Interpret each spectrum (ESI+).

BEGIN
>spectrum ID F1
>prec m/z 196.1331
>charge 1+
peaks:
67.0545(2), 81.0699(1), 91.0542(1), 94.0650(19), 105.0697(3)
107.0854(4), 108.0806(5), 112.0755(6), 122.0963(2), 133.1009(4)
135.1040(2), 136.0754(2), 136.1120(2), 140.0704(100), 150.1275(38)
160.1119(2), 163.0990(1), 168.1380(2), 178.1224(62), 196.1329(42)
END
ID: The ion is C11H18NO2+. RT = 2.5 min.
Peak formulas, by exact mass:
196.1329 precursor
178.1224 C11H16NO+ loss of H2O
150.1275 C10H16N+ loss of CH2O2
140.0704 C7H10NO2+ loss of C4H8
112.0755 C6H10NO+ loss of C5H8O
108.0806 C7H10N+ loss of C4H8O2
94.0650 C6H8N+

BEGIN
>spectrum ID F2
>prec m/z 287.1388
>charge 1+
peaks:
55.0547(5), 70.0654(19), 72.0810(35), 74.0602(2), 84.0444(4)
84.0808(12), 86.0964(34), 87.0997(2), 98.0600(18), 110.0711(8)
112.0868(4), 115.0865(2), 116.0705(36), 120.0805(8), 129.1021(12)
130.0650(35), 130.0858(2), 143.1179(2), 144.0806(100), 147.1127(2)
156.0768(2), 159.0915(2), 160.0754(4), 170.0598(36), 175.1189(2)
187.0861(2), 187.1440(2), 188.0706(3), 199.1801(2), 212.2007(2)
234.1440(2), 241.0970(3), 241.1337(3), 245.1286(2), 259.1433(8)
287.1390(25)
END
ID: The ion is C16H19N2O3+. Likely class: Carboxylic acids and derivatives. RT = 2.3 min.
Peak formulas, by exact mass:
287.1390 precursor
259.1433 C15H19N2O2+ loss of CO
170.0598 C11H8NO+
160.0754 C10H10NO+
144.0806 C10H10N+
130.0650 C9H8N+
129.1021 C6H13N2O+
120.0805 C8H10N+
116.0705 C5H10NO2+
98.0600 C5H8NO+
86.0964 C5H12N+
84.0808 C5H10N+
84.0444 C4H6NO+
72.0810 C4H10N+
70.0654 C4H8N+
55.0547 C4H7+

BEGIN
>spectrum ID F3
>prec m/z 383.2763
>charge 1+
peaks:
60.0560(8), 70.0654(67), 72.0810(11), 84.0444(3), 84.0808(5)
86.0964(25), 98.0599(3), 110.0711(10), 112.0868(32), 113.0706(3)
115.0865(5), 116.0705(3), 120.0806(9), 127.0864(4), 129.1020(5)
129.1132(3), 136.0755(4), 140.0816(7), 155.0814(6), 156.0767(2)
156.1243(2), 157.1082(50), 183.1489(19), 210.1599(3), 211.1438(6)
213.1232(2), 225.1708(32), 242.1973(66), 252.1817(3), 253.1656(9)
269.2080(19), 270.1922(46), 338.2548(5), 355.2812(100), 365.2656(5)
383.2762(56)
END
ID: Best ion formula, uncertain: C18H35N6O3+. This ion alone may not settle the call. RT = 2.4 min.
Peak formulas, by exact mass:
383.2762 precursor
365.2656 C18H33N6O2+ loss of H2O
355.2812 C17H35N6O2+ loss of CO
338.2548 C17H32N5O2+ loss of CH3NO
270.1922 C12H24N5O2+
269.2080 C12H25N6O+
253.1656 C12H21N4O2+
242.1973 C11H24N5O+
225.1708 C11H21N4O+
211.1438 C11H19N2O2+
183.1489 C10H19N2O+
157.1082 C6H13N4O+
155.0814 C7H11N2O2+
140.0816 C6H10N3O+
129.1020 C6H13N2O+
120.0806 C8H10N+
115.0865 C5H11N2O+
112.0868 C5H10N3+
110.0711 C5H8N3+
86.0964 C5H12N+
84.0808 C5H10N+
72.0810 C4H10N+
70.0654 C4H8N+

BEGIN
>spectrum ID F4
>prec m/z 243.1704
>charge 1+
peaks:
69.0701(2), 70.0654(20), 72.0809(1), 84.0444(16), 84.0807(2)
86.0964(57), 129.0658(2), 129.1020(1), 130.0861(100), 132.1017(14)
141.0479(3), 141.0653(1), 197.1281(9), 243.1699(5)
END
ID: C12H23N2O3+; most likely C12H22N2O3 as [M+H]+. No structure assigned. Likely class: Carboxylic acids and derivatives. RT = 2.3 min.
Peak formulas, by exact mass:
243.1699 precursor
197.1281 C10H17N2O2+ loss of C2H6O
132.1017 C6H14NO2+
130.0861 C6H12NO2+
86.0964 C5H12N+
84.0444 C4H6NO+
70.0654 C4H8N+

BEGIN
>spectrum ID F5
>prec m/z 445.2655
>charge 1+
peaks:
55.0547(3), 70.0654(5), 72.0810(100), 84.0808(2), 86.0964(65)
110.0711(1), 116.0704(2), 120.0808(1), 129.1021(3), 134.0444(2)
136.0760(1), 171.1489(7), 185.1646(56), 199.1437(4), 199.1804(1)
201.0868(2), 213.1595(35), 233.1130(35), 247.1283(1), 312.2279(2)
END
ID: C20H37N4O7+; most likely C20H36N4O7 as [M+H]+. No structure assigned. RT = 2.2 min.
Chance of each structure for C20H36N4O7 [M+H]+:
CC(C)CC(N)C(=O)NC(C(=O)NC(C(=O)NC(CC(=O)O)C(=O)O)C(C)C)C(C)C (in silico): 0.09
CC(C)CC(NC(=O)C(N)C(C)C)C(=O)NC(C(=O)NC(CC(=O)O)C(=O)O)C(C)C (in silico): 0.04
none of these: 0.87
Peak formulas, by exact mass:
233.1130 C9H17N2O5+
213.1595 C11H21N2O2+
199.1437 C10H19N2O2+
185.1646 C10H21N2O+
171.1489 C9H19N2O+
86.0964 C5H12N+
72.0810 C4H10N+
70.0654 C4H8N+

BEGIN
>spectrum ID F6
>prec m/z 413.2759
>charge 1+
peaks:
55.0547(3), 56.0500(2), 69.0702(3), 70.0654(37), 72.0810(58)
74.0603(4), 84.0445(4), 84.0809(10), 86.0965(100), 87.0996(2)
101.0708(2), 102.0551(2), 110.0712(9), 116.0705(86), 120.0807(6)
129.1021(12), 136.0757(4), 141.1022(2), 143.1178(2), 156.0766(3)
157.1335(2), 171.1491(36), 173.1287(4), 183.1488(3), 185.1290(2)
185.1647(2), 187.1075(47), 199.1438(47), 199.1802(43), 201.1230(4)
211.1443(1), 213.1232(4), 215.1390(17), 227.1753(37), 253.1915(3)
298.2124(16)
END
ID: C20H37N4O5+; most likely C20H36N4O5 as [M+H]+. No structure assigned. Likely class: Polypeptides. RT = 2.6 min.
Chance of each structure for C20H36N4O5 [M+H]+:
CC(C)CC(N)C(=O)NC(CC(C)C)C(=O)NC(C)C(=O)N1CCCC1C(=O)O: 0.18
CCC(C)C(N)C(=O)NC(CC(C)C)C(=O)NC(C)C(=O)N1CCCC1C(=O)O: 0.04
CCC(C)C(NC(=O)C(N)CC(C)C)C(=O)NC(C)C(=O)N1CCCC1C(=O)O (in silico): 0.04
none of these: 0.74
Peak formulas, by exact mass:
298.2124 C15H28N3O3+
227.1753 C12H23N2O2+
215.1390 C10H19N2O3+
213.1232 C10H17N2O3+
201.1230 C9H17N2O3+
199.1802 C11H23N2O+
199.1438 C10H19N2O2+
187.1075 C8H15N2O3+
171.1491 C9H19N2O+
136.0757 C8H10NO+
129.1021 C6H13N2O+
120.0807 C8H10N+
116.0705 C5H10NO2+
110.0712 C5H8N3+
86.0965 C5H12N+
84.0809 C5H10N+
72.0810 C4H10N+
70.0654 C4H8N+

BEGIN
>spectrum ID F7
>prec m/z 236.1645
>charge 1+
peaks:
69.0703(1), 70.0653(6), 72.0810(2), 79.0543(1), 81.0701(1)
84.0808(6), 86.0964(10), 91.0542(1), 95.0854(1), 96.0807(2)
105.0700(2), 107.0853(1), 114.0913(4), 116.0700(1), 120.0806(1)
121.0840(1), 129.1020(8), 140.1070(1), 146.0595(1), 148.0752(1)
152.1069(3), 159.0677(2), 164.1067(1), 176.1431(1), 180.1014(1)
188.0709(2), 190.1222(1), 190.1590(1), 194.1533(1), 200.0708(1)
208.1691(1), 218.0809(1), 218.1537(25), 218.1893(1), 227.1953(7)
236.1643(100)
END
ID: The ion is C14H22NO2+. RT = 2.5 min.
Chance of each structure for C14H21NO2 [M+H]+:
CC1CCN=C(C2=C(O)CC(C)(C)CC2=O)C1: 0.06
JBIR-54, CCC=CC=CC(C)(O)C1=CC(=O)CC(C)N1: 0.06
none of these: 0.88
Peak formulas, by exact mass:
236.1643 precursor
218.1537 C14H20NO+ loss of H2O
208.1691 C13H22NO+ loss of CO
194.1533 C12H20NO+ loss of C2H2O
190.1590 C13H20N+ loss of CH2O2
190.1222 C12H16NO+ loss of C2H6O
180.1014 C10H14NO2+ loss of C4H8
164.1067 C10H14NO+ loss of C4H8O
152.1069 C9H14NO+ loss of C5H8O
148.0752 C9H10NO+ loss of C5H12O
140.1070 C8H14NO+ loss of C6H8O
116.0700 C5H10NO2+
114.0913 C6H12NO+
107.0853 C8H11+
105.0700 C8H9+
96.0807 C6H10N+
95.0854 C7H11+
86.0964 C5H12N+
84.0808 C5H10N+
81.0701 C6H9+
72.0810 C4H10N+
70.0653 C4H8N+
69.0703 C5H9+

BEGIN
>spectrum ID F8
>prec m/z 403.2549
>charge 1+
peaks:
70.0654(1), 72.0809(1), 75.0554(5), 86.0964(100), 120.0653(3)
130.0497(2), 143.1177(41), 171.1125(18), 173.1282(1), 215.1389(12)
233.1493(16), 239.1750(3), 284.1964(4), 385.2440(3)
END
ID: C18H35N4O6+; most likely C18H34N4O6 as [M+H]+. No structure assigned. Likely class: Polypeptides. RT = 2.4 min.
Peak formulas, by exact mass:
233.1493 C10H21N2O4+
215.1389 C10H19N2O3+
171.1125 C8H15N2O2+
143.1177 C7H15N2O+
86.0964 C5H12N+
75.0554 C2H7N2O+

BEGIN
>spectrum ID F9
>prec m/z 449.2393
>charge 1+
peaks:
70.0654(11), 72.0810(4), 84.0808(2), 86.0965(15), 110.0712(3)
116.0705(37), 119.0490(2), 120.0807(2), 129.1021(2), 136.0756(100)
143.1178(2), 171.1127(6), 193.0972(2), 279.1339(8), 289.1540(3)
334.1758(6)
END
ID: C22H33N4O6+; most likely C22H32N4O6 as [M+H]+. No structure assigned. RT = 2.5 min.
Peak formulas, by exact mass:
334.1758 C17H24N3O4+
279.1339 C14H19N2O4+
171.1127 C8H15N2O2+
136.0756 C8H10NO+
116.0705 C5H10NO2+
86.0965 C5H12N+
72.0810 C4H10N+
70.0654 C4H8N+

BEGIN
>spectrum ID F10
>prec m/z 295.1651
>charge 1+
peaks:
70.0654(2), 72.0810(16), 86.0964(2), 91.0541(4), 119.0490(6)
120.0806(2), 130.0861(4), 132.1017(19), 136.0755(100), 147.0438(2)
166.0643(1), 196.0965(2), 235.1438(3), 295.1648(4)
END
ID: C15H23N2O4+; most likely C15H22N2O4 as [M+H]+. No structure assigned. Likely class: Carboxylic acids and derivatives. RT = 2.3 min.
Peak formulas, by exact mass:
295.1648 precursor
136.0755 C8H10NO+
132.1017 C6H14NO2+
119.0490 C8H7O+
91.0541 C7H7+
72.0810 C4H10N+

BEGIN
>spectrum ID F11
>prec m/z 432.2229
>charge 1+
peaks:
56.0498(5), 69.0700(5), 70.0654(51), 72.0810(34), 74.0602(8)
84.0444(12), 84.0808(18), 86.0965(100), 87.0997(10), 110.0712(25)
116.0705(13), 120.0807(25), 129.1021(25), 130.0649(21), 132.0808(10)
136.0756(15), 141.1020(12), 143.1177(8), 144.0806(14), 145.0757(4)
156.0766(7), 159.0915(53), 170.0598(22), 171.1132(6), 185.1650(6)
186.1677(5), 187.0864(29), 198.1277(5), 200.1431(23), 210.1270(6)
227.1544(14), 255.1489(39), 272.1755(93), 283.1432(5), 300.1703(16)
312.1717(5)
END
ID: C21H30N5O5+; most likely C21H29N5O5 as [M+H]+. No structure assigned. Likely class: Polypeptides. RT = 2.5 min.
Peak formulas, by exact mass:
300.1703 C17H22N3O2+
283.1432 C17H19N2O2+
272.1755 C16H22N3O+
255.1489 C16H19N2O+
227.1544 C15H19N2+
210.1270 C15H16N+
200.1431 C14H18N+
198.1277 C14H16N+
187.0864 C11H11N2O+
185.1650 C10H21N2O+
171.1132 C8H15N2O2+
170.0598 C11H8NO+
159.0915 C10H11N2+
156.0766 C6H10N3O2+
145.0757 C9H9N2+
144.0806 C10H10N+
143.1177 C7H15N2O+
141.1020 C7H13N2O+
136.0756 C8H10NO+
132.0808 C9H10N+
130.0649 C9H8N+
129.1021 C6H13N2O+
120.0807 C8H10N+
116.0705 C5H10NO2+
110.0712 C5H8N3+
86.0965 C5H12N+
84.0808 C5H10N+
84.0444 C4H6NO+
74.0602 C3H8NO+
72.0810 C4H10N+
70.0654 C4H8N+
69.0700 C5H9+
56.0498 C3H6N+

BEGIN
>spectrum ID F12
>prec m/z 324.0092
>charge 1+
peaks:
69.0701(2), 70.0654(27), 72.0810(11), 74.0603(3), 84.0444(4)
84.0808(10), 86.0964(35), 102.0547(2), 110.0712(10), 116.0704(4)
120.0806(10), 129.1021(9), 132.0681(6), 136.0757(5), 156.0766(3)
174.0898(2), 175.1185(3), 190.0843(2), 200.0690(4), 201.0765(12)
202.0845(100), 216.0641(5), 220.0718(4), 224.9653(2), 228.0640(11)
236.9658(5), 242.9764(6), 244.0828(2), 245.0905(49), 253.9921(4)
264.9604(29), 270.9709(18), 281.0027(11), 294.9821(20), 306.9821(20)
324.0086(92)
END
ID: C11H11BrN5O2+; most likely C11H10BrN5O2 as [M+H]+. No structure assigned. Likely class: Pyrroloazepines. RT = 2.2 min.
Chance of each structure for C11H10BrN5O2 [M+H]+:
10Z-Hymenialdisine, NC1=NC(=O)C(=C2CCNC(=O)c3[nH]c(Br)cc32)N1: 0.30
Nc1nc(O)c(C2=CCNC(=O)c3[nH]cc(Br)c32)[nH]1: 0.19
none of these: 0.51
Peak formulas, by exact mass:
324.0086 precursor
306.9821 C11H8BrN4O2+ loss of NH3
294.9821 C10H8BrN4O2+ loss of CH3N
281.0027 C10H10BrN4O+ loss of HNCO
264.9604 C10H6BrN2O2+ loss of CH5N3
253.9921 C9H9BrN3O+ loss of C2H2N2O
245.0905 C11H11N5O2+•
242.9764 C8H8BrN2O2+ loss of C3H3N3
236.9658 C9H6BrN2O+ loss of C2H5N3O
228.0640 C11H8N4O2+•
202.0845 C10H10N4O+•
201.0765 C10H9N4O+
136.0757 C8H10NO+
120.0806 C8H10N+
110.0712 C5H8N3+
84.0444 C4H6NO+
70.0654 C4H8N+

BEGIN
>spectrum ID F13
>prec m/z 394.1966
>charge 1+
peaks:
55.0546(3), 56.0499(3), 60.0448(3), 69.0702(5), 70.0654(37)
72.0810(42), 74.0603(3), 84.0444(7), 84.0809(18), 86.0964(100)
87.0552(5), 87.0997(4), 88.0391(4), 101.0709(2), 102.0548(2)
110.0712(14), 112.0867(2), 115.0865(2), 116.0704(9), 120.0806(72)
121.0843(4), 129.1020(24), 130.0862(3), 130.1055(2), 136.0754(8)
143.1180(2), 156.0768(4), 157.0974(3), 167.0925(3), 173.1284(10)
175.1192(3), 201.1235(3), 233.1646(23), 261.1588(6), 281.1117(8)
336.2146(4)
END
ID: C19H28N3O6+; most likely C19H27N3O6 as [M+H]+. No structure assigned. Likely class: Carboxylic acids and derivatives. RT = 2.2 min.
Chance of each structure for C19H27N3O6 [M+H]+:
Ile-Phe-Asp, CCC(C)C(N)C(=O)NC(Cc1ccccc1)C(=O)NC(CC(=O)O)C(=O)O: 0.51
Leu-Phe-Asp, CC(C)CC(N)C(=O)NC(Cc1ccccc1)C(=O)NC(CC(=O)O)C(=O)O: 0.09
none of these: 0.40
Peak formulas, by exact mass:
261.1588 C15H21N2O2+
233.1646 C14H21N2O+
173.1284 C8H17N2O2+
156.0768 C6H10N3O2+
136.0754 C8H10NO+
129.1020 C6H13N2O+
120.0806 C8H10N+
116.0704 C5H10NO2+
110.0712 C5H8N3+
87.0552 C3H7N2O+
86.0964 C5H12N+
84.0809 C5H10N+
84.0444 C4H6NO+
72.0810 C4H10N+
70.0654 C4H8N+
69.0702 C5H9+

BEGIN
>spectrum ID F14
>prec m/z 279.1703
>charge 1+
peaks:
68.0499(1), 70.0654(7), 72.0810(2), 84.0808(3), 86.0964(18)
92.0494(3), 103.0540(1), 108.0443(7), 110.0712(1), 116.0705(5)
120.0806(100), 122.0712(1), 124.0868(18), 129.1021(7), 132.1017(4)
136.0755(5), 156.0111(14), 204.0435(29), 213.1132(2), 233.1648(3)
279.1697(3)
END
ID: C15H23N2O3+; most likely C15H22N2O3 as [M+H]+. No structure assigned. Likely class: Carboxylic acids and derivatives. RT = 2.5 min.
Chance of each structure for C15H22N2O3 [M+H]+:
H-Phe-Leu-OH, CC(C)CC(NC(=O)C(N)Cc1ccccc1)C(=O)O: 0.06
Phenylalanylisoleucine, CCC(C)C(NC(=O)C(N)Cc1ccccc1)C(=O)O: 0.04
none of these: 0.90
Peak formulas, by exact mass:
279.1697 precursor
136.0755 C8H10NO+
129.1021 C6H13N2O+
120.0806 C8H10N+
116.0705 C5H10NO2+
108.0443 C6H6NO+
86.0964 C5H12N+
70.0654 C4H8N+

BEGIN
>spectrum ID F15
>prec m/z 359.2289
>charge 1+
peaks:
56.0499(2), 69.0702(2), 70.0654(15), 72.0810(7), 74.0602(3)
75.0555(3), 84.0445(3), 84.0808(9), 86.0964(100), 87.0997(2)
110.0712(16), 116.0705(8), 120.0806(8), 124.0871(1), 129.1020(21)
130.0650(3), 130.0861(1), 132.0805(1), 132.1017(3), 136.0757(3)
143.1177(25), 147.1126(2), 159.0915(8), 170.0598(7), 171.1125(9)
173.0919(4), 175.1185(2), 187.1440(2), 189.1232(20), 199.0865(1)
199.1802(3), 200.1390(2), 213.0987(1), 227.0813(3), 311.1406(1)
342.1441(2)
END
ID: C16H31N4O5+; most likely C16H30N4O5 as [M+H]+. No structure assigned. Likely class: Polypeptides. RT = 2.5 min.
Peak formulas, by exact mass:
189.1232 C8H17N2O3+
173.0919 C7H13N2O3+
171.1125 C8H15N2O2+
170.0598 C11H8NO+
159.0915 C10H11N2+
143.1177 C7H15N2O+
129.1020 C6H13N2O+
120.0806 C8H10N+
116.0705 C5H10NO2+
110.0712 C5H8N3+
86.0964 C5H12N+
84.0808 C5H10N+
72.0810 C4H10N+
70.0654 C4H8N+

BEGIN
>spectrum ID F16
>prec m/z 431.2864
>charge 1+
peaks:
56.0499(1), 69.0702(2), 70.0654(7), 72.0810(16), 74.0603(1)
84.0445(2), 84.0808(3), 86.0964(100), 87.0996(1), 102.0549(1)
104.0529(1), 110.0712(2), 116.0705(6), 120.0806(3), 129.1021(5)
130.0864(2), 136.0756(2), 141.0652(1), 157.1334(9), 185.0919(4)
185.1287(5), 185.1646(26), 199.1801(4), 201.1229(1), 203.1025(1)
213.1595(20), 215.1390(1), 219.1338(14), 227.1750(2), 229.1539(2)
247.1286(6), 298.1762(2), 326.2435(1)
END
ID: C20H39N4O6+; most likely C20H38N4O6 as [M+H]+. No structure assigned. Likely class: Polypeptides. RT = 2.3 min.
Peak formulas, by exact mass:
247.1286 C10H19N2O5+
219.1338 C9H19N2O4+
213.1595 C11H21N2O2+
185.1646 C10H21N2O+
185.1287 C9H17N2O2+
185.0919 C8H13N2O3+
157.1334 C8H17N2O+
129.1021 C6H13N2O+
116.0705 C5H10NO2+
86.0964 C5H12N+
72.0810 C4H10N+
70.0654 C4H8N+

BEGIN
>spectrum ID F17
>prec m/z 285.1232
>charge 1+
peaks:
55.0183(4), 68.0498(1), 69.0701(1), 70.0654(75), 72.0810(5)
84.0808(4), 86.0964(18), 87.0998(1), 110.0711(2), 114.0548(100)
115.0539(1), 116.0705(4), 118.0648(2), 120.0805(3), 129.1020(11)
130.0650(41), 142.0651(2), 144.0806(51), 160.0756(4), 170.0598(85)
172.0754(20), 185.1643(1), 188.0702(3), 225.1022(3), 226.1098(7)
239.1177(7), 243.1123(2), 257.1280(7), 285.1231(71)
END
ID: The ion is C16H17N2O3+. Likely class: Carboxylic acids and derivatives. RT = 2.5 min.
Peak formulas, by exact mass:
285.1231 precursor
257.1280 C15H17N2O2+ loss of CO
239.1177 C15H15N2O+ loss of CH2O2
172.0754 C11H10NO+
170.0598 C11H8NO+
160.0756 C10H10NO+
144.0806 C10H10N+
130.0650 C9H8N+
114.0548 C5H8NO2+
84.0808 C5H10N+
72.0810 C4H10N+
70.0654 C4H8N+

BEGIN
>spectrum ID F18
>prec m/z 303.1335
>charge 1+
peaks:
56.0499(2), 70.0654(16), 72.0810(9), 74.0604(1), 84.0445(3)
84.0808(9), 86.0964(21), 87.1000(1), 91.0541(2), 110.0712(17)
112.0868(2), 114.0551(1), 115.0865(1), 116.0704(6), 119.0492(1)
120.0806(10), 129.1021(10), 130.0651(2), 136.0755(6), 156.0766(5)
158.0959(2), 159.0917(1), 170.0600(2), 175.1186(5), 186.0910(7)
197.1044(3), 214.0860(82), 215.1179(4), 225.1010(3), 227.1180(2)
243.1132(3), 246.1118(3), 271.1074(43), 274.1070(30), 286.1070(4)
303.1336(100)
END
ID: The ion is C16H19N2O4+. RT = 2.2 min.
Peak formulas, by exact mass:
303.1336 precursor
286.1070 C16H16NO4+ loss of NH3
274.1070 C15H16NO4+ loss of CH3N
271.1074 C15H15N2O3+ loss of CH4O
243.1132 C14H15N2O2+ loss of C2H4O2
215.1179 C13H15N2O+ loss of C3H4O3
214.0860 C13H12NO2+ loss of C3H7NO2
186.0910 C12H12NO+
136.0755 C8H10NO+
129.1021 C6H13N2O+
120.0806 C8H10N+
116.0704 C5H10NO2+
86.0964 C5H12N+
84.0808 C5H10N+
72.0810 C4H10N+
70.0654 C4H8N+

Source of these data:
Source given for the study: environmental samples
Instrument: Q Exactive
Preparation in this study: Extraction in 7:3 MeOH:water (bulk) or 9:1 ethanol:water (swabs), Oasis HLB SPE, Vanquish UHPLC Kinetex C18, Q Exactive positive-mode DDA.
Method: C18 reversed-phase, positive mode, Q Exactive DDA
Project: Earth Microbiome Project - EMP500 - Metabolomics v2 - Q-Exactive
